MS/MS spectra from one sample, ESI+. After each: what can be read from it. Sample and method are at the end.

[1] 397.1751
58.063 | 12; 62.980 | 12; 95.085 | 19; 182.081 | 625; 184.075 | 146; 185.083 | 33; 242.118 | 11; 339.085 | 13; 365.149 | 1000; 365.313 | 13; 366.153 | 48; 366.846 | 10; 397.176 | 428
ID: Likely formula C22H24N2O5 ([M+H]+, ion C22H25N2O5+). Confidence 0.92. Eluted at 9.8 min.
Ranked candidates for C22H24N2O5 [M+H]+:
COC(=O)CC(c1cc2cc(C)cc(C)c2[nH]c1=O)c1c(O)cc(C)n(C)c1=O (in silico) (0.13)
other (0.87)
Peaks:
182.081: C9H12NO3+
184.075: C12H10NO+
365.149: C21H21N2O4+
397.176: precursor

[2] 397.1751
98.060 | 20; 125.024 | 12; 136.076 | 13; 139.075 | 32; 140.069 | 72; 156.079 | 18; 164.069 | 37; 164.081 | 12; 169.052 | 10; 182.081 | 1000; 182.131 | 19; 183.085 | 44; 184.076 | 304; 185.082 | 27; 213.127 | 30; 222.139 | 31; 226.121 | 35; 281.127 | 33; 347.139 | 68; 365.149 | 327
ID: No confident match or formula. Eluted at 9.8 min.

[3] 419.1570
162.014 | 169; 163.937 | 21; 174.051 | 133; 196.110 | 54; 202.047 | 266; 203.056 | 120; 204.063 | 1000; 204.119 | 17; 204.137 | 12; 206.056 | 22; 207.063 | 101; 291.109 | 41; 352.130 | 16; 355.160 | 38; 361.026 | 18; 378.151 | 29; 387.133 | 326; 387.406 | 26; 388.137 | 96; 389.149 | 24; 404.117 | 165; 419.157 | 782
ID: Likely formula C22H24N2O5 ([M+Na]+, ion C22H24N2NaO5+). Confidence 0.95. Eluted at 9.9 min.
Peaks:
196.110: C12H15NNa+
202.047: C9H9NNaO3+
203.056: C11H9NO3+•
204.063: C9H11NNaO3+
207.063: C9H12NaO4+
291.109: C16H16N2NaO2+
419.157: precursor

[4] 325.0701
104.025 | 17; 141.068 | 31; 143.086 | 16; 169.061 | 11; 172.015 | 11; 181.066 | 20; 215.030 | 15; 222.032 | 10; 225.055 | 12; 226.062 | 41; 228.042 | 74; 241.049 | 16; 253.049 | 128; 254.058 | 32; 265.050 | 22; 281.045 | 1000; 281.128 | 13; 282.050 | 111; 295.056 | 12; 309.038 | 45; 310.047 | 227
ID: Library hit: Sterigmatocystin; C18H12O6; [M+H]+; COc1cc2c(c3oc4cccc(O)c4c(=O)c13)C1C=COC1O2. Class: Phenylpropanoids and polyketides > Sterigmatocystins. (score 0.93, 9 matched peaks). Eluted at 9.9 min.
Peaks:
253.049: C15H9O4+
281.045: C16H9O5+
309.038: C17H9O6+
310.047: C17H10O6+•

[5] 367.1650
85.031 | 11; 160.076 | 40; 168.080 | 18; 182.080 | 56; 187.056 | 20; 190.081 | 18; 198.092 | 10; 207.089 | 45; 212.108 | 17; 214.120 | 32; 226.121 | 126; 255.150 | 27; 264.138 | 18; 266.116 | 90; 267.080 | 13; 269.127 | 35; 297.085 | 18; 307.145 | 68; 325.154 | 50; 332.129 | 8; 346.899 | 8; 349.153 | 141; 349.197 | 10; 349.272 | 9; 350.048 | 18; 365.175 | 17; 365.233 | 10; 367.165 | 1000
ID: Likely formula C21H22N2O4 ([M+H]+, ion C21H23N2O4+). Likely class: Isoindoles and derivatives. Confidence 0.92. Eluted at 9.9 min.
Ranked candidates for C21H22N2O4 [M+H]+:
Speradine a, CC(=O)C1=C(O)C2C3C4C(=O)N(C)c5cccc(c54)CC3C(C)(C)N2C1=O (0.34)
other (0.66)
Peaks:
160.076: C10H10NO+
168.080: C12H10N+
182.080: C9H12NO3+
207.089: C11H13NO3+•
226.121: C15H16NO+
264.138: C18H18NO+
266.116: C17H16NO2+
267.080: C20H11O+
269.127: C16H17N2O2+
297.085: C16H13N2O4+
307.145: C19H19N2O2+
325.154: C19H21N2O3+
332.129: C21H18NO3+
349.153: C21H21N2O3+
367.165: precursor

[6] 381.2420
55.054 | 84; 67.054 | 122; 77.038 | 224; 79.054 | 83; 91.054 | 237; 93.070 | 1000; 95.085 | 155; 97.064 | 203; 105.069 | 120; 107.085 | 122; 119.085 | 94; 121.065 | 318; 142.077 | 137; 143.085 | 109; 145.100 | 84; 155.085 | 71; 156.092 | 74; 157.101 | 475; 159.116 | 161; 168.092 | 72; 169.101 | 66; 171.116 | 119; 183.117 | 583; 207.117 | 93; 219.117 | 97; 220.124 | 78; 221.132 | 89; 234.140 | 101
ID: Tentative composition C25H33O3+. Confidence 0.78. Eluted at 10.0 min.
Peaks:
55.054: C4H7+
67.054: C5H7+
77.038: C6H5+
79.054: C6H7+
91.054: C7H7+
93.070: C7H9+
95.085: C7H11+
97.064: C6H9O+
105.069: C8H9+
107.085: C8H11+
119.085: C9H11+
121.065: C8H9O+
142.077: C11H10+•
143.085: C11H11+
145.100: C11H13+
155.085: C12H11+
157.101: C12H13+
159.116: C12H15+
169.101: C13H13+
171.116: C13H15+
183.117: C14H15+
207.117: C16H15+
219.117: C17H15+
221.132: C17H17+
234.140: C18H18+•

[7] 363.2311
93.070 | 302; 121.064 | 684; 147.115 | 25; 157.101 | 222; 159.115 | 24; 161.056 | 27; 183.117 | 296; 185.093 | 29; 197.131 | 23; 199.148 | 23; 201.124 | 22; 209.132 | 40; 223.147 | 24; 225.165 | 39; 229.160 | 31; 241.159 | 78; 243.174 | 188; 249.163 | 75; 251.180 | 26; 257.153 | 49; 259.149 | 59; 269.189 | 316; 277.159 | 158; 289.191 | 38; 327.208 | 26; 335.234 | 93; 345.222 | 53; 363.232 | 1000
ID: Tentative composition C25H31O2+. Confidence 0.65. Eluted at 10.0 min.
Peaks:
93.070: C7H9+
121.064: C8H9O+
157.101: C12H13+
183.117: C14H15+
209.132: C16H17+
241.159: C17H21O+
243.174: C17H23O+
249.163: C19H21+
257.153: C17H21O2+
269.189: C19H25O+
277.159: C20H21O+
345.222: C25H29O+
363.232: precursor

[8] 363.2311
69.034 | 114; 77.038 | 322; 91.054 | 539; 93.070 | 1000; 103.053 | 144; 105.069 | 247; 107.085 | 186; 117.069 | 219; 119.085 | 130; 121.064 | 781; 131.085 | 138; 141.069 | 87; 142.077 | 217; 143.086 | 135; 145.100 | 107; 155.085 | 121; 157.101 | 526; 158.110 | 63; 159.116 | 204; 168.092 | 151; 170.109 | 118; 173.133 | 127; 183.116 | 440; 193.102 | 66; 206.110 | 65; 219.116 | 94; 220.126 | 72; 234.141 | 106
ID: Tentative composition C25H31O2+. Confidence 0.76. Eluted at 10.0 min.
Peaks:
69.034: C4H5O+
77.038: C6H5+
91.054: C7H7+
93.070: C7H9+
105.069: C8H9+
107.085: C8H11+
117.069: C9H9+
119.085: C9H11+
121.064: C8H9O+
131.085: C10H11+
141.069: C11H9+
142.077: C11H10+•
143.086: C11H11+
145.100: C11H13+
155.085: C12H11+
157.101: C12H13+
159.116: C12H15+
168.092: C13H12+•
170.109: C13H14+•
183.116: C14H15+
193.102: C15H13+
219.116: C17H15+

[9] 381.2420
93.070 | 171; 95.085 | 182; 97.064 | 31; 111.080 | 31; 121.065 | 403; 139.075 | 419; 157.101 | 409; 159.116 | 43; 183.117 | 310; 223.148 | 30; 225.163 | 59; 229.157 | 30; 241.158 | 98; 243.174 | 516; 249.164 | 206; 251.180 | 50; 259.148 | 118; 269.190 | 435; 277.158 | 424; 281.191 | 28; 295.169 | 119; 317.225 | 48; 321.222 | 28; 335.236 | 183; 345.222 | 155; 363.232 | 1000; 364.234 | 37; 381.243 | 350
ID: Ion formula C25H33O3+; adduct and structure open. Confidence 1.00. Eluted at 10.0 min.
Peaks:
93.070: C7H9+
95.085: C7H11+
121.065: C8H9O+
139.075: C8H11O2+
157.101: C12H13+
159.116: C12H15+
183.117: C14H15+
225.163: C17H21+
241.158: C17H21O+
243.174: C17H23O+
249.164: C19H21+
251.180: C19H23+
269.190: C19H25O+
277.158: C20H21O+
295.169: C20H23O2+
317.225: C24H29+
335.236: C24H31O+
363.232: C25H31O2+
381.243: precursor

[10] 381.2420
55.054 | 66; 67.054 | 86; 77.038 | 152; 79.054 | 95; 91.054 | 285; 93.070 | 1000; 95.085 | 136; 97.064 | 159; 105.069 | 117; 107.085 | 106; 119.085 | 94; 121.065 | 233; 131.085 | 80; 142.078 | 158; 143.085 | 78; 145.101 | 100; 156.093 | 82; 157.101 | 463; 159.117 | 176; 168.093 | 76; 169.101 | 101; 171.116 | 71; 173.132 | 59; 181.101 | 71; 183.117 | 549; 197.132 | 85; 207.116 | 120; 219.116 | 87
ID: Tentative composition C25H33O3+. Confidence 0.78. Eluted at 10.0 min.
Peaks:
55.054: C4H7+
67.054: C5H7+
77.038: C6H5+
79.054: C6H7+
91.054: C7H7+
93.070: C7H9+
95.085: C7H11+
97.064: C6H9O+
105.069: C8H9+
107.085: C8H11+
119.085: C9H11+
121.065: C8H9O+
131.085: C10H11+
142.078: C11H10+•
143.085: C11H11+
145.101: C11H13+
157.101: C12H13+
159.117: C12H15+
169.101: C13H13+
171.116: C13H15+
173.132: C13H17+
181.101: C14H13+
183.117: C14H15+
197.132: C15H17+
207.116: C16H15+
219.116: C17H15+

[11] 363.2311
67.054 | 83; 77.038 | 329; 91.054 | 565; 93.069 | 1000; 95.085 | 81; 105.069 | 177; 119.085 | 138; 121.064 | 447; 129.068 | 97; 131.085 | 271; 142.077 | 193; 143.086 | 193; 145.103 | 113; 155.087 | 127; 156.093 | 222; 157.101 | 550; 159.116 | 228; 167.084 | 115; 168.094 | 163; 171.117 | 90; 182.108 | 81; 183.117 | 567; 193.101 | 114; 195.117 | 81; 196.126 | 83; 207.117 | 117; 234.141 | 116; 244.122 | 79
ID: Tentative composition C25H31O2+. Confidence 0.76. Eluted at 10.0 min.
Peaks:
67.054: C5H7+
77.038: C6H5+
91.054: C7H7+
93.069: C7H9+
95.085: C7H11+
105.069: C8H9+
119.085: C9H11+
121.064: C8H9O+
131.085: C10H11+
142.077: C11H10+•
143.086: C11H11+
156.093: C12H12+•
157.101: C12H13+
159.116: C12H15+
167.084: C13H11+
168.094: C13H12+•
171.117: C13H15+
183.117: C14H15+
193.101: C15H13+
195.117: C15H15+
207.117: C16H15+

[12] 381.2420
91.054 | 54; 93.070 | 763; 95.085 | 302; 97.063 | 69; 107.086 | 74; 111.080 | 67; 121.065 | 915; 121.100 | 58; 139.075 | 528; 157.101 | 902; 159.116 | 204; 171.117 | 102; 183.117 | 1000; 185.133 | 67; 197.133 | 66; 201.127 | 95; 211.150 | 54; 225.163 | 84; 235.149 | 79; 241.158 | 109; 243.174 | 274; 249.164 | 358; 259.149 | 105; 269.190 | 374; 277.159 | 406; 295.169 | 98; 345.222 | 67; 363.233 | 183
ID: Ion formula C25H33O3+; adduct and structure open. Confidence 0.99. Eluted at 10.0 min.
Peaks:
91.054: C7H7+
93.070: C7H9+
95.085: C7H11+
107.086: C8H11+
111.080: C7H11O+
121.065: C8H9O+
121.100: C9H13+
139.075: C8H11O2+
157.101: C12H13+
159.116: C12H15+
171.117: C13H15+
183.117: C14H15+
185.133: C14H17+
197.133: C15H17+
201.127: C14H17O+
225.163: C17H21+
235.149: C18H19+
241.158: C17H21O+
243.174: C17H23O+
249.164: C19H21+
269.190: C19H25O+
277.159: C20H21O+
295.169: C20H23O2+
363.233: C25H31O2+

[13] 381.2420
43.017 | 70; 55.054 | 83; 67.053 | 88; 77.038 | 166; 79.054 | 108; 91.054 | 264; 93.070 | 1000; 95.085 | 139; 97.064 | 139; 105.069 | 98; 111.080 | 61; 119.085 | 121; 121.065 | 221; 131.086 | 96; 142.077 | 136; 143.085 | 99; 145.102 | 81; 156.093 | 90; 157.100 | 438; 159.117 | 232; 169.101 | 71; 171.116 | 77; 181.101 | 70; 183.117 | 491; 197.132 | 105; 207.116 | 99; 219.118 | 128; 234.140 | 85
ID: Tentative composition C25H33O3+. Confidence 0.78. Eluted at 10.0 min.
Peaks:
43.017: C2H3O+
55.054: C4H7+
67.053: C5H7+
77.038: C6H5+
79.054: C6H7+
91.054: C7H7+
93.070: C7H9+
95.085: C7H11+
97.064: C6H9O+
105.069: C8H9+
111.080: C7H11O+
119.085: C9H11+
121.065: C8H9O+
131.086: C10H11+
142.077: C11H10+•
143.085: C11H11+
145.102: C11H13+
157.100: C12H13+
159.117: C12H15+
169.101: C13H13+
171.116: C13H15+
181.101: C14H13+
183.117: C14H15+
197.132: C15H17+
207.116: C16H15+

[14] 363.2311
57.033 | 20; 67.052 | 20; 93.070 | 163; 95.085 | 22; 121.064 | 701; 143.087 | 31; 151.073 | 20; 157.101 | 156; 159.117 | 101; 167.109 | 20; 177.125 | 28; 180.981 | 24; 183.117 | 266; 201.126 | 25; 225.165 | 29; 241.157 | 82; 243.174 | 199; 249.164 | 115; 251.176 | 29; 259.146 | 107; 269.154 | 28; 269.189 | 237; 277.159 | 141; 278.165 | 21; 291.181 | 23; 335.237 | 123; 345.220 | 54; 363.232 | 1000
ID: Tentative composition C25H31O2+. Confidence 0.65. Eluted at 10.0 min.
Peaks:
93.070: C7H9+
121.064: C8H9O+
157.101: C12H13+
159.117: C12H15+
183.117: C14H15+
241.157: C17H21O+
243.174: C17H23O+
249.164: C19H21+
259.146: C20H19+
269.154: C18H21O2+
269.189: C19H25O+
277.159: C20H21O+
335.237: C24H31O+
345.220: C25H29O+
363.232: precursor

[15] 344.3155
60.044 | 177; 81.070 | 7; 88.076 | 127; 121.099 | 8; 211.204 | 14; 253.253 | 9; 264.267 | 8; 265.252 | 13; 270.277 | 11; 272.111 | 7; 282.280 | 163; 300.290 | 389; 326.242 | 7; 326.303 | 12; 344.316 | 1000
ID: Ion formula C20H42NO3+; adduct and structure open. Confidence 0.98. Eluted at 10.1 min.
Ranked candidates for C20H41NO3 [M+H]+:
4-(hydroxymethyl)-2-methyl-6-tetradecyl-1,3-oxazinan-5-ol, CCCCCCCCCCCCCCC1OC(C)NC(CO)C1O (0.39)
other (0.61)
Peaks:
60.044: C2H6NO+
88.076: C4H10NO+
282.280: C18H36NO+
300.290: C18H38NO2+
344.316: precursor

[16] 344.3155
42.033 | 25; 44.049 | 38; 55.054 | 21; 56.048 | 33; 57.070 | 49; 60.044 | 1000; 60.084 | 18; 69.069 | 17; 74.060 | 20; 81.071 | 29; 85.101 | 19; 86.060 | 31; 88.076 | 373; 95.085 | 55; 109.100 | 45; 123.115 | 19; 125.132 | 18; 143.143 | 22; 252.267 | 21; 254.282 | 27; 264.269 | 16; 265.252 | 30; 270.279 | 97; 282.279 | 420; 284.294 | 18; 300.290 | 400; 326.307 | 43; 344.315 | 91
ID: Ion formula C20H42NO3+; adduct and structure open. Confidence 0.98. Eluted at 10.1 min.
Ranked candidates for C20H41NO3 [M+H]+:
4-(hydroxymethyl)-2-methyl-6-tetradecyl-1,3-oxazinan-5-ol, CCCCCCCCCCCCCCC1OC(C)NC(CO)C1O (0.39)
other (0.61)
Peaks:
57.070: C4H9+
60.044: C2H6NO+
88.076: C4H10NO+
95.085: C7H11+
109.100: C8H13+
270.279: C17H36NO+
282.279: C18H36NO+
300.290: C18H38NO2+
344.315: precursor

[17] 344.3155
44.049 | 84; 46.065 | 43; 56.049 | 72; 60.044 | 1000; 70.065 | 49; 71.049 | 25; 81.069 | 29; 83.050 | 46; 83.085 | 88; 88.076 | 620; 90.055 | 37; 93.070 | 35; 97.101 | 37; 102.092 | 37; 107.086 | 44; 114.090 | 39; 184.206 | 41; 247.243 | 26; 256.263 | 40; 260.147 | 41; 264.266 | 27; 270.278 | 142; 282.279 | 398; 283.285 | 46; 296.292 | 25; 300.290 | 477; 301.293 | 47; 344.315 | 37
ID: Ion formula C20H42NO3+; adduct and structure open. Confidence 0.98. Eluted at 10.1 min.
Ranked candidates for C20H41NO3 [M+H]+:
4-(hydroxymethyl)-2-methyl-6-tetradecyl-1,3-oxazinan-5-ol, CCCCCCCCCCCCCCC1OC(C)NC(CO)C1O (0.39)
other (0.61)
Peaks:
44.049: C2H6N+
46.065: C2H8N+
56.049: C3H6N+
60.044: C2H6NO+
70.065: C4H8N+
83.050: C5H7O+
83.085: C6H11+
88.076: C4H10NO+
107.086: C8H11+
184.206: C12H26N+
270.278: C17H36NO+
282.279: C18H36NO+
300.290: C18H38NO2+
344.315: precursor

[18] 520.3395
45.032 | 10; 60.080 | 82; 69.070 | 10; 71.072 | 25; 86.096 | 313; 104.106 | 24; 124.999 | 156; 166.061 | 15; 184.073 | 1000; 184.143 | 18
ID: lysophosphatidylcholine; LPC 18:2; C26H50NO7P; [M+H]+. Eluted at 10.2 min.
Peaks:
60.080: C3H10N+
86.096: C5H12N+
124.999: C2H6O4P+
184.073: C5H15NO4P+

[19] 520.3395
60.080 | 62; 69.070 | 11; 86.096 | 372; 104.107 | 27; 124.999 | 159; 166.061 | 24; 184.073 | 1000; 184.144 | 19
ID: [M+H]+ of LPC 18:2, C26H50NO7P (rule-based lipid annotation). Eluted at 10.2 min.
Peaks:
60.080: C3H10N+
86.096: C5H12N+
124.999: C2H6O4P+
184.073: C5H15NO4P+

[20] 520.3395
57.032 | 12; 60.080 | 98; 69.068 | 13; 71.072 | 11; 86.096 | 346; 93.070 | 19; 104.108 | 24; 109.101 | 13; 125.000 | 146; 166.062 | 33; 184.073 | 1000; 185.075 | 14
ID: Fragments are those of a lysophosphatidylcholine. Mass fits LPC 18:2, C26H50NO7P, as [M+H]+. Double-bond position and branching are not determined. Eluted at 10.3 min.
Peaks:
60.080: C3H10N+
86.096: C5H12N+
125.000: C2H6O4P+
184.073: C5H15NO4P+

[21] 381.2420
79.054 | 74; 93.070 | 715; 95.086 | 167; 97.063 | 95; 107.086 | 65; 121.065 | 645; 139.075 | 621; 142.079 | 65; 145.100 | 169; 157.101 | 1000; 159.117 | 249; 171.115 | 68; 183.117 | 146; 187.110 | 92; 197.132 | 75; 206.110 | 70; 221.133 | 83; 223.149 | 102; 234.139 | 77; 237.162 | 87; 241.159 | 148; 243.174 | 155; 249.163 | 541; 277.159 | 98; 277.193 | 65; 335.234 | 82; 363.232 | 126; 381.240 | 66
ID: Ion formula C25H33O3+; adduct and structure open. Confidence 0.99. Eluted at 10.3 min.
Peaks:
79.054: C6H7+
93.070: C7H9+
95.086: C7H11+
107.086: C8H11+
121.065: C8H9O+
139.075: C8H11O2+
145.100: C11H13+
157.101: C12H13+
159.117: C12H15+
171.115: C13H15+
183.117: C14H15+
197.132: C15H17+
221.133: C17H17+
237.162: C18H21+
241.159: C17H21O+
243.174: C17H23O+
249.163: C19H21+
335.234: C24H31O+
363.232: C25H31O2+
381.240: precursor

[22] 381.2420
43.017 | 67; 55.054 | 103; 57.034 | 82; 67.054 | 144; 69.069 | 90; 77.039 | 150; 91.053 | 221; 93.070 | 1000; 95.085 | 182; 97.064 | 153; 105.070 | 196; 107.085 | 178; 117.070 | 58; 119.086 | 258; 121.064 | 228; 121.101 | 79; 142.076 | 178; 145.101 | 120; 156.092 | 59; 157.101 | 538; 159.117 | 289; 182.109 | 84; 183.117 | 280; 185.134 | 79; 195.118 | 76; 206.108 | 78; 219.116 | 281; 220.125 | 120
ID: Tentative composition C25H33O3+. Confidence 0.78. Eluted at 10.3 min.
Peaks:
43.017: C2H3O+
55.054: C4H7+
57.034: C3H5O+
67.054: C5H7+
69.069: C5H9+
77.039: C6H5+
91.053: C7H7+
93.070: C7H9+
95.085: C7H11+
97.064: C6H9O+
105.070: C8H9+
107.085: C8H11+
117.070: C9H9+
119.086: C9H11+
121.064: C8H9O+
121.101: C9H13+
145.101: C11H13+
157.101: C12H13+
159.117: C12H15+
183.117: C14H15+
219.116: C17H15+

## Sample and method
Source: Aspergillus section Flavi
Instrument: Agilent Quadrupole Time-of-Flight LC/MS
Medium: Czapek yeast agar (CYA)
Extract: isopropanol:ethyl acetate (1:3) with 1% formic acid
Time: 7 days
Material: agar culture plugs
Project: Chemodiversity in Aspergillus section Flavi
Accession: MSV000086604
